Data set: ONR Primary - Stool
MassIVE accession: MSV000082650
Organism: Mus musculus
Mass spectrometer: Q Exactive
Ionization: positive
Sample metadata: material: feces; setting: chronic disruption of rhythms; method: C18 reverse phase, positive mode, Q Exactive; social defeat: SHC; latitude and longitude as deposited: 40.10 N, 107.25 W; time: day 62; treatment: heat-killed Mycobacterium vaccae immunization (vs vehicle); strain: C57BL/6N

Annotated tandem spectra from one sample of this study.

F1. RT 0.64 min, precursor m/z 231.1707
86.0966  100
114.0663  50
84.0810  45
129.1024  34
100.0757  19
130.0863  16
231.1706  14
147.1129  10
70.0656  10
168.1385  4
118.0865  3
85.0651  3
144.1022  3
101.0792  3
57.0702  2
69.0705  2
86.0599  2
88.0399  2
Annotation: Likely formula C11H22N2O3 ([M+H]+, ion C11H23N2O3+). Class: Carboxylic acids and derivatives. Confidence 0.96.
Fragment ions: 70.0656: C4H8N+ | 84.0810: C5H10N+ | 86.0966: C5H12N+ | 100.0757: C5H10NO+ | 129.1024: C6H13N2O+ | 130.0863: C6H12NO2+ | 147.1129: C6H15N2O2+ | 231.1706: C11H23N2O3+ precursor

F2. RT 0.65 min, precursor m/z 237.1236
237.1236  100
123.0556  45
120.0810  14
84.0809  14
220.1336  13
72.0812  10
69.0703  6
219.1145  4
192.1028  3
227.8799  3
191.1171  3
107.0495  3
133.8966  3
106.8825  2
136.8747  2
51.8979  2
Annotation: Likely formula C12H16N2O3 ([M+H]+, ion C12H17N2O3+). Confidence 0.75.
Fragment ions: 69.0703: C5H9+ | 72.0812: C4H10N+ | 84.0809: C5H10N+ | 107.0495: C7H7O+ | 120.0810: C8H10N+ | 123.0556: C6H7N2O+ | 192.1028: C11H14NO2+ | 237.1236: C12H17N2O3+ precursor

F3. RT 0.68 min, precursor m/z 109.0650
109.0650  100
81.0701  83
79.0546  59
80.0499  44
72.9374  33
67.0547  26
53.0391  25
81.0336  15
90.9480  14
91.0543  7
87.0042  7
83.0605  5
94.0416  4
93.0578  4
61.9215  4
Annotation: Likely formula C7H8O ([M+H]+, ion C7H9O+). Confidence 0.93.
Candidates for C7H8O [M+H]+, with the chance of each: 2-Allylfuran, C=CCc1ccco1 0.06 | 3-prop-2-enylfuran, C=CCc1ccoc1 0.04 | not listed 0.90
Fragment ions: 53.0391: C4H5+ | 67.0547: C5H7+ | 79.0546: C6H7+ | 81.0336: C5H5O+ | 81.0701: C6H9+ | 91.0543: C7H7+ | 109.0650: C7H9O+ precursor

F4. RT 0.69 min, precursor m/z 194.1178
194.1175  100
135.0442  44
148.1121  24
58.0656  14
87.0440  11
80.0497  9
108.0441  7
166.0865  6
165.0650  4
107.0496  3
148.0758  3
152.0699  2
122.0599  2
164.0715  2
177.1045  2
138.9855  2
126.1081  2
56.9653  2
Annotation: Likely formula C11H15NO2 ([M+H]+, ion C11H16NO2+). Class: Carboxylic acids and derivatives. Confidence 0.96.
Candidates for C11H15NO2 [M+H]+, with the chance of each: 2-phenyl-2-(propylamino)acetic acid, CCCNC(C(=O)O)c1ccccc1 0.22 | 2-phenyl-2-(propan-2-ylamino)acetic acid, CC(C)NC(C(=O)O)c1ccccc1 0.06 | not listed 0.72
Fragment ions: 58.0656: C3H8N+ | 80.0497: C5H6N+ | 87.0440: C4H7O2+ | 107.0496: C7H7O+ | 108.0441: C6H6NO+ | 122.0599: C7H8NO+ | 135.0442: C8H7O2+ | 148.0758: C9H10NO+ | 148.1121: C10H14N+ | 152.0699: C8H10NO2+ | 164.0715: C9H10NO2+ | 166.0865: C9H12NO2+ | 194.1175: C11H16NO2+ precursor

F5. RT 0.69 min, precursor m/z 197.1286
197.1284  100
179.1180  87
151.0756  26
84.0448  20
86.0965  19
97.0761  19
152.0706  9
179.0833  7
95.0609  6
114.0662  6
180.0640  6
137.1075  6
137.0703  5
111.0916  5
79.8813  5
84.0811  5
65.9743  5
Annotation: The ion is C10H17N2O2+. Confidence 1.00.
Fragment ions: 84.0448: C4H6NO+ | 84.0811: C5H10N+ | 86.0965: C5H12N+ | 95.0609: C5H7N2+ | 97.0761: C5H9N2+ | 111.0916: C6H11N2+ | 137.0703: C7H9N2O+ | 137.1075: C8H13N2+ | 151.0756: C9H11O2+ | 152.0706: C8H10NO2+ | 179.1180: C10H15N2O+ | 197.1284: C10H17N2O2+ precursor

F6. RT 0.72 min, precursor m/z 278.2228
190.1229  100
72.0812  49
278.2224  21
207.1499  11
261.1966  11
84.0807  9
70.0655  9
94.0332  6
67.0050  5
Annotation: Likely formula C16H27N3O ([M+H]+, ion C16H28N3O+). Confidence 0.90.
Candidates for C16H27N3O [M+H]+, with the chance of each: NCCCCNCCCNC(=O)CCc1ccccc1 (in silico) 0.14 | CCc1ccc(C(=O)NCCCNCCCCN)cc1 (in silico) 0.05 | NCCCNCCCCNC(=O)CCc1ccccc1 (in silico) 0.03 | not listed 0.78
Fragment ions: 70.0655: C4H8N+ | 72.0812: C4H10N+ | 84.0807: C5H10N+ | 190.1229: C12H16NO+ | 207.1499: C12H19N2O+ | 261.1966: C16H25N2O+ | 278.2224: C16H28N3O+ precursor

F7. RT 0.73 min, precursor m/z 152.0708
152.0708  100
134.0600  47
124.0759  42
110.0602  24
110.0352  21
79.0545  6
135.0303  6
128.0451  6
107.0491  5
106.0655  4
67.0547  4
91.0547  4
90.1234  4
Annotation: The ion is C8H10NO2+. Confidence 0.99.
Fragment ions: 67.0547: C5H7+ | 79.0545: C6H7+ | 91.0547: C7H7+ | 106.0655: C7H8N+ | 107.0491: C7H7O+ | 110.0602: C6H8NO+ | 124.0759: C7H10NO+ | 134.0600: C8H8NO+ | 152.0708: C8H10NO2+ precursor

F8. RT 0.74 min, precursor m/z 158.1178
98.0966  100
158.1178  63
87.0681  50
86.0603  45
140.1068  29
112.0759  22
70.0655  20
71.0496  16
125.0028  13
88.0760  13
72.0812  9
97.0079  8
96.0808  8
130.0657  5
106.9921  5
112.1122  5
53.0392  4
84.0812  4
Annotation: Likely formula C8H15NO2 ([M+H]+, ion C8H16NO2+). Confidence 0.77.
Fragment ions: 53.0392: C4H5+ | 70.0655: C4H8N+ | 71.0496: C4H7O+ | 72.0812: C4H10N+ | 86.0603: C4H8NO+ | 88.0760: C4H10NO+ | 96.0808: C6H10N+ | 98.0966: C6H12N+ | 112.0759: C6H10NO+ | 112.1122: C7H14N+ | 140.1068: C8H14NO+ | 158.1178: C8H16NO2+ precursor

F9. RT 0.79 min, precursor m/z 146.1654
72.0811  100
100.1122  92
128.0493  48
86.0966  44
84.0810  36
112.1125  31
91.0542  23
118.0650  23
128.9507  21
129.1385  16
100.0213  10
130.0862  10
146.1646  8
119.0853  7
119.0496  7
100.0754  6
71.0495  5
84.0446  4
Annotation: C7H19N3, seen as [M+H]+; assigned to spermidine, NCCCCNCCCN. Class: Organonitrogen compounds. Confidence 0.94.
Candidates for C7H19N3 [M+H]+, with the chance of each: spermidine, NCCCCNCCCN 0.94 | not listed 0.06
Fragment ions: 72.0811: C4H10N+ (*CCCCN) | 86.0966: C5H12N+ | 100.1122: C6H14N+ | 129.1385: C7H17N2+ | 146.1646: C7H20N3+ precursor

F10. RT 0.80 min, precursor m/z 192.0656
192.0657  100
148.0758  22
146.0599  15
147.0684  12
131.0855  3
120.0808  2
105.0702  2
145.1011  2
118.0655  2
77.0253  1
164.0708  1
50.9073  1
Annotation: Likely formula C10H9NO3 ([M+H]+, ion C10H10NO3+). Confidence 0.95.
Fragment ions: 105.0702: C8H9+ | 118.0655: C8H8N+ | 120.0808: C8H10N+ | 146.0599: C9H8NO+ | 147.0684: C9H9NO+• | 148.0758: C9H10NO+ | 164.0708: C9H10NO2+ | 192.0657: C10H10NO3+ precursor

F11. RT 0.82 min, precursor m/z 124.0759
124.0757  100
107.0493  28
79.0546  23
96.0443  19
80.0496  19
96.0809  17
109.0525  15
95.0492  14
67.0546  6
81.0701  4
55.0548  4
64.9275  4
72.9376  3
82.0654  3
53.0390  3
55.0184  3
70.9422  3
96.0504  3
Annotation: The ion is C7H10NO+. Confidence 1.00.
Fragment ions: 53.0390: C4H5+ | 55.0184: C3H3O+ | 55.0548: C4H7+ | 67.0546: C5H7+ | 79.0546: C6H7+ | 80.0496: C5H6N+ | 81.0701: C6H9+ | 82.0654: C5H8N+ | 95.0492: C6H7O+ | 96.0443: C5H6NO+ | 96.0809: C6H10N+ | 107.0493: C7H7O+ | 109.0525: C6H7NO+• | 124.0757: C7H10NO+ precursor

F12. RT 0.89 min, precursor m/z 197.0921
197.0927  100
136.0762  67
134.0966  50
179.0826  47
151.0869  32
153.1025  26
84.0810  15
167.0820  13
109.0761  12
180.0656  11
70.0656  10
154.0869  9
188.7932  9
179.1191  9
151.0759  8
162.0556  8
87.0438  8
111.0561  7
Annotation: The ion is C9H13N2O3+. Confidence 1.00.
Fragment ions: 70.0656: C4H8N+ | 84.0810: C5H10N+ | 87.0438: C4H7O2+ | 109.0761: C6H9N2+ | 111.0561: C5H7N2O+ | 136.0762: C8H10NO+ | 151.0869: C8H11N2O+ | 153.1025: C8H13N2O+ | 154.0869: C8H12NO2+ | 162.0556: C9H8NO2+ | 167.0820: C8H11N2O2+ | 179.0826: C9H11N2O2+ | 180.0656: C9H10NO3+ | 197.0927: C9H13N2O3+ precursor

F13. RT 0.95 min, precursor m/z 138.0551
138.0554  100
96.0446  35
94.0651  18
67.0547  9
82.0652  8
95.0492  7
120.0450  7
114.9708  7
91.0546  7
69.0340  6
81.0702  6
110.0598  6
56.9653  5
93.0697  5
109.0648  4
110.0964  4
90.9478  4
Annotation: The ion is C7H8NO2+. Confidence 1.00.
Fragment ions: 67.0547: C5H7+ | 69.0340: C4H5O+ | 82.0652: C5H8N+ | 94.0651: C6H8N+ | 95.0492: C6H7O+ | 96.0446: C5H6NO+ | 110.0598: C6H8NO+ | 120.0450: C7H6NO+ | 138.0554: C7H8NO2+ precursor

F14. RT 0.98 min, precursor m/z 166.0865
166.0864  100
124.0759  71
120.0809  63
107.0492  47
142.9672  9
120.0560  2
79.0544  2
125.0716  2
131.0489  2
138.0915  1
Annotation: Likely formula C9H11NO2 ([M+H]+, ion C9H12NO2+). Confidence 0.98.
Candidates for C9H11NO2 [M+H]+, with the chance of each: N-(4-hydroxy-2-methylphenyl)acetamide, CC(=O)Nc1ccc(O)cc1C 0.35 | not listed 0.65
Fragment ions: 107.0492: C7H7O+ | 120.0809: C8H10N+ | 124.0759: C7H10NO+ | 166.0864: C9H12NO2+ precursor

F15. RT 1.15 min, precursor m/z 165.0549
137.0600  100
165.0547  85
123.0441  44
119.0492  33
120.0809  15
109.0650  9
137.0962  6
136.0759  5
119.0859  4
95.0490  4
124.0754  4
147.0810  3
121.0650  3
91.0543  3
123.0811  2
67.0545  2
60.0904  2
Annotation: Precursor ion composition C9H9O3+; no structure assigned.
Fragment ions: 109.0650: C7H9O+ | 119.0492: C8H7O+ | 123.0441: C7H7O2+ | 137.0600: C8H9O2+ | 165.0547: C9H9O3+ precursor

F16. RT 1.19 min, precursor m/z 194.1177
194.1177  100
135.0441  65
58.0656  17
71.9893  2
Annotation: Likely formula C11H15NO2 ([M+H]+, ion C11H16NO2+). Confidence 0.93.
Candidates for C11H15NO2 [M+H]+, with the chance of each: 1,3-Benzodioxolylbutanamine, CCC(N)Cc1ccc2c(c1)OCO2 0.11 | CNC(C)Cc1cccc(C(=O)O)c1 (in silico) 0.07 | 3-[[ethyl(methyl)amino]methyl]benzoic acid, CCN(C)Cc1cccc(C(=O)O)c1 0.05 | not listed 0.77
Fragment ions: 58.0656: C3H8N+ | 135.0441: C8H7O2+ | 194.1177: C11H16NO2+ precursor

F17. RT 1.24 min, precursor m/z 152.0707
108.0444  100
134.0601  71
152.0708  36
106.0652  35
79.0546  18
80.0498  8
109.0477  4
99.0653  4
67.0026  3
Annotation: The ion is C8H10NO2+. Confidence 1.00.
Candidates for C8H11NO3 [M+H-H2O]+, with the chance of each: 1-(2-hydroxyethyl)-5-(hydroxymethyl)pyrrole-2-carbaldehyde, O=Cc1ccc(CO)n1CCO 0.40 | not listed 0.60
Fragment ions: 79.0546: C6H7+ | 80.0498: C5H6N+ | 106.0652: C7H8N+ | 108.0444: C6H6NO+ | 134.0601: C8H8NO+ | 152.0708: C8H10NO2+ precursor

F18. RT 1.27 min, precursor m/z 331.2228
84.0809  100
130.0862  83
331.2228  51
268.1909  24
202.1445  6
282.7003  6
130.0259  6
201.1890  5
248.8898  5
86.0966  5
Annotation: Likely formula C16H30N2O5 ([M+H]+, ion C16H31N2O5+). Class: Carboxylic acids and derivatives. Confidence 0.96.
Candidates for C16H30N2O5 [M+H]+, with the chance of each: NC(CCCCNC(=O)CCCCCCCCC(=O)O)C(=O)O (in silico) 0.12 | NCCCCC(NC(=O)CCCCCCCCC(=O)O)C(=O)O (in silico) 0.07 | not listed 0.81
Fragment ions: 84.0809: C5H10N+ | 86.0966: C5H12N+ | 130.0862: C6H12NO2+ | 202.1445: C10H20NO3+ | 268.1909: C15H26NO3+ | 331.2228: C16H31N2O5+ precursor

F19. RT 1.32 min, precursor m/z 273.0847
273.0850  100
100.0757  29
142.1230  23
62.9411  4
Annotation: The ion is C12H14N2NaO4+. Another ion of the same compound would help confirm this. Confidence 0.97.
Fragment ions: 100.0757: C5H10NO+ | 273.0850: C12H14N2NaO4+ precursor

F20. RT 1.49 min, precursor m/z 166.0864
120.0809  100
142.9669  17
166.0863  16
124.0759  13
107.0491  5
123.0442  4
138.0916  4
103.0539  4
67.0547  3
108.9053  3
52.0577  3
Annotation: Likely formula C9H11NO2 ([M+H]+, ion C9H12NO2+). Confidence 0.92.
Candidates for C9H11NO2 [M+H]+, with the chance of each: Phenylalanine, NC(Cc1ccccc1)C(=O)O 0.39 | not listed 0.61
Fragment ions: 107.0491: C7H7O+ | 120.0809: C8H10N+ | 123.0442: C7H7O2+ | 124.0759: C7H10NO+ | 166.0863: C9H12NO2+ precursor

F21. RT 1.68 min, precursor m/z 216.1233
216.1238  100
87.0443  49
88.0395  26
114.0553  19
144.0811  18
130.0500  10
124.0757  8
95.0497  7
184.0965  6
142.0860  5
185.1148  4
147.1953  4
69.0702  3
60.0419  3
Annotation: The ion is C10H18NO4+. Class: Carboxylic acids and derivatives. Confidence 0.97.
Fragment ions: 69.0702: C5H9+ | 87.0443: C4H7O2+ | 88.0395: C3H6NO2+ | 95.0497: C6H7O+ | 114.0553: C5H8NO2+ | 124.0757: C7H10NO+ | 130.0500: C5H8NO3+ | 142.0860: C7H12NO2+ | 144.0811: C10H10N+ | 184.0965: C9H14NO3+ | 216.1238: C10H18NO4+ precursor

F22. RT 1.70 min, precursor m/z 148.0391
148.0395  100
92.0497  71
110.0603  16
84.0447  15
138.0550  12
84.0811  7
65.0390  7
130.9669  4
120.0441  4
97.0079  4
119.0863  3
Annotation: The ion is C8H6NO2+. Confidence 1.00.
Fragment ions: 65.0390: C5H5+ | 92.0497: C6H6N+ | 120.0441: C7H6NO+ | 148.0395: C8H6NO2+ precursor

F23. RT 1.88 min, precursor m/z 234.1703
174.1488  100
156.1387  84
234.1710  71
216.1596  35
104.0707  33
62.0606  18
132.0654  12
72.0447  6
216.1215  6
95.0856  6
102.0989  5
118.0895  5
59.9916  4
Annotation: Likely formula C11H23NO4 ([M+H]+, ion C11H24NO4+). Confidence 0.97.
Candidates for C11H23NO4 [M+H]+, with the chance of each: CCCCCC(O)C(CC(=O)O)NCCO (in silico) 0.10 | not listed 0.90
Fragment ions: 62.0606: C2H8NO+ | 72.0447: C3H6NO+ | 95.0856: C7H11+ | 104.0707: C4H10NO2+ | 132.0654: C5H10NO3+ | 156.1387: C9H18NO+ | 174.1488: C9H20NO2+ | 216.1596: C11H22NO3+ | 234.1710: C11H24NO4+ precursor

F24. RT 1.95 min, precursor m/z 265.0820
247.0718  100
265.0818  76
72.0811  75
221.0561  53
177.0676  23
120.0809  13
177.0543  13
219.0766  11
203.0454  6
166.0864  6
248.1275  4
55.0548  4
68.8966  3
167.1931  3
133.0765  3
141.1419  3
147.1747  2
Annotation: Ion formula probably C12H13N2O5+. Confidence 0.64.
Fragment ions: 55.0548: C4H7+ | 120.0809: C8H10N+ | 166.0864: C9H12NO2+ | 177.0543: C10H9O3+ | 203.0454: C10H7N2O3+ | 219.0766: C11H11N2O3+ | 221.0561: C10H9N2O4+ | 247.0718: C12H11N2O4+ | 265.0818: C12H13N2O5+ precursor

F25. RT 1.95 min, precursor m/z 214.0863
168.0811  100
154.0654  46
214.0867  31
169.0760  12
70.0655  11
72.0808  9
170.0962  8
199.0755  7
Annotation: The ion is C13H12NO2+. Confidence 1.00.
Fragment ions: 154.0654: C11H8N+ | 168.0811: C12H10N+ | 170.0962: C12H12N+ | 214.0867: C13H12NO2+ precursor

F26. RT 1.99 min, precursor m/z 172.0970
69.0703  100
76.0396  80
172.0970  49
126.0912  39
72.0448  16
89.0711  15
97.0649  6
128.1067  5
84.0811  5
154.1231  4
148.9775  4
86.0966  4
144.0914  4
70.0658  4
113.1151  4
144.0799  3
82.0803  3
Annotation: The ion is C8H14NO3+. Class: Carboxylic acids and derivatives. Confidence 1.00.
Fragment ions: 69.0703: C5H9+ | 72.0448: C3H6NO+ | 76.0396: C2H6NO2+ | 84.0811: C5H10N+ | 86.0966: C5H12N+ | 97.0649: C6H9O+ | 126.0912: C7H12NO+ | 128.1067: C7H14NO+ | 172.0970: C8H14NO3+ precursor

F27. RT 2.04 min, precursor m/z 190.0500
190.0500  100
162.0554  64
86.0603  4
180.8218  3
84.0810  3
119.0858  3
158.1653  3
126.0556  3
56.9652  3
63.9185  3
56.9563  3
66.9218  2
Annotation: Likely formula C10H7NO3 ([M+H]+, ion C10H8NO3+). Confidence 0.96.
Candidates for C10H7NO3 [M+H]+, with the chance of each: Kynurenic acid, O=C(O)c1cc(=O)c2ccccc2[nH]1 0.50 | (8-hydroxyquinolin-2-yl) formate, O=COc1ccc2cccc(O)c2n1 0.07 | 4-acetyl-1,3-benzoxazole-2-carbaldehyde, CC(=O)c1cccc2oc(C=O)nc12 0.05 | not listed 0.38
Fragment ions: 162.0554: C9H8NO2+ | 190.0500: C10H8NO3+ precursor

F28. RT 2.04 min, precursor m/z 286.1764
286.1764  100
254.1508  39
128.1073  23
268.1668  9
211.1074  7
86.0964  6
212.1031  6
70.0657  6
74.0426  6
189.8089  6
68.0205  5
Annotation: The ion is C13H24N3O4+. Confidence 0.98.
Fragment ions: 70.0657: C4H8N+ | 86.0964: C5H12N+ | 128.1073: C7H14NO+ | 211.1074: C10H15N2O3+ | 212.1031: C9H14N3O3+ | 254.1508: C12H20N3O3+ | 268.1668: C13H22N3O3+ | 286.1764: C13H24N3O4+ precursor

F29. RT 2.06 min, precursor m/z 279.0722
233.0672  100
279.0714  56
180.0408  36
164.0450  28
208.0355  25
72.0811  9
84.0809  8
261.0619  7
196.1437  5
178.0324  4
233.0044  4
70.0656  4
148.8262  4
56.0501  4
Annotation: Likely formula C11H10N4O5 ([M+H]+, ion C11H11N4O5+). Class: Carboxylic acids and derivatives. Confidence 0.81.
Candidates for C11H10N4O5 [M+H]+, with the chance of each: CC(NC(=O)c1ccc2c(=O)[nH]c(=O)[nH]c2n1)C(=O)O (in silico) 0.13 | not listed 0.87
Fragment ions: 56.0501: C3H6N+ | 164.0450: C7H6N3O2+ | 180.0408: C7H6N3O3+ | 208.0355: C8H6N3O4+ | 233.0672: C10H9N4O3+ | 261.0619: C11H9N4O4+ | 279.0714: C11H11N4O5+ precursor
